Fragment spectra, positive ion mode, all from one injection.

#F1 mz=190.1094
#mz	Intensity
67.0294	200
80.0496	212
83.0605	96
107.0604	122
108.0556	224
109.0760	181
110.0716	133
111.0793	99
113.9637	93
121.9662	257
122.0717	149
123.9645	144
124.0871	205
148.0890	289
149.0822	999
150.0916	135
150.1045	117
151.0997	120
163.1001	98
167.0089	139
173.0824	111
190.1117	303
Ion formula C9H12N5+; adduct and structure open. tR 5.3 min.
Annotated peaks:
173.0824 C9H9N4+ loss of NH3
149.0822 C7H9N4+ loss of C2H3N
124.0871 C6H10N3+ loss of C3H2N2
122.0717 C6H8N3+ loss of C3H4N2
110.0716 C5H8N3+ loss of C4H4N2
109.0760 C6H9N2+ loss of C3H3N3
108.0556 C5H6N3+ loss of C4H6N2
107.0604 C6H7N2+ loss of C3H5N3
83.0605 C4H7N2+
80.0496 C5H6N+
67.0294 C3H3N2+

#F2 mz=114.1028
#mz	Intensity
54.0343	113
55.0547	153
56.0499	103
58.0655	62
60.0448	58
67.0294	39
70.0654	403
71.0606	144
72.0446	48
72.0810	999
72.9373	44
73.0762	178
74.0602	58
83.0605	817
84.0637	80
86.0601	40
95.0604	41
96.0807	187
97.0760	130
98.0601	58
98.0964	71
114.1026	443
Likely formula C5H11N3 ([M+H]+, ion C5H12N3+). tR 5.3 min.
Annotated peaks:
114.1026 C5H12N3+ (precursor)
97.0760 C5H9N2+ loss of NH3
83.0605 C4H7N2+ loss of CH5N
73.0762 C3H9N2+ loss of C2H3N
72.0810 C4H10N+ loss of CH2N2
71.0606 C3H7N2+ loss of C2H5N
70.0654 C4H8N+ loss of CH4N2
58.0655 C3H8N+ loss of C2H4N2
56.0499 C3H6N+ loss of C2H6N2
55.0547 C4H7+ loss of CH5N3
54.0343 C3H4N+ loss of C2H8N2

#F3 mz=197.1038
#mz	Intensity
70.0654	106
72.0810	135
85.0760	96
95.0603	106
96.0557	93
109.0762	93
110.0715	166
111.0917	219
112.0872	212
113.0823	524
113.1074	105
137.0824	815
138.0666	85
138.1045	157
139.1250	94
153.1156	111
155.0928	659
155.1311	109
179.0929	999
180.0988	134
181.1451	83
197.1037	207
Likely formula C8H12N4O2 ([M+H]+, ion C8H13N4O2+). tR 5.4 min.
Annotated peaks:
197.1037 C8H13N4O2+ (precursor)
179.0929 C8H11N4O+ loss of H2O
155.0928 C6H11N4O+ loss of C2H2O
138.0666 C6H8N3O+ loss of C2H5NO
137.0824 C6H9N4+ loss of C2H4O2
113.1074 C6H13N2+ loss of C2N2O2
113.0823 C4H9N4+ loss of C4H4O2
112.0872 C5H10N3+ loss of C3H3NO2
111.0917 C6H11N2+ loss of C2H2N2O2
110.0715 C5H8N3+ loss of C3H5NO2
109.0762 C6H9N2+ loss of C2H4N2O2
96.0557 C4H6N3+
95.0603 C5H7N2+
85.0760 C4H9N2+
72.0810 C4H10N+
70.0654 C4H8N+

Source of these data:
Organism or sample type: Mus musculus
MS platform: Q-Exactive
Preparation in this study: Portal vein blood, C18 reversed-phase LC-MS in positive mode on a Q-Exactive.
Sample: medium: high-fat diet; latitude and longitude as deposited: 32.84 N, 117.26 W; time: 8 weeks; method: C18 reversed-phase, positive mode, Q-Exactive; treatment: air (control); genotype: LDLR knockout; material: portal vein blood
Data set: Mouse Blood Metabolites
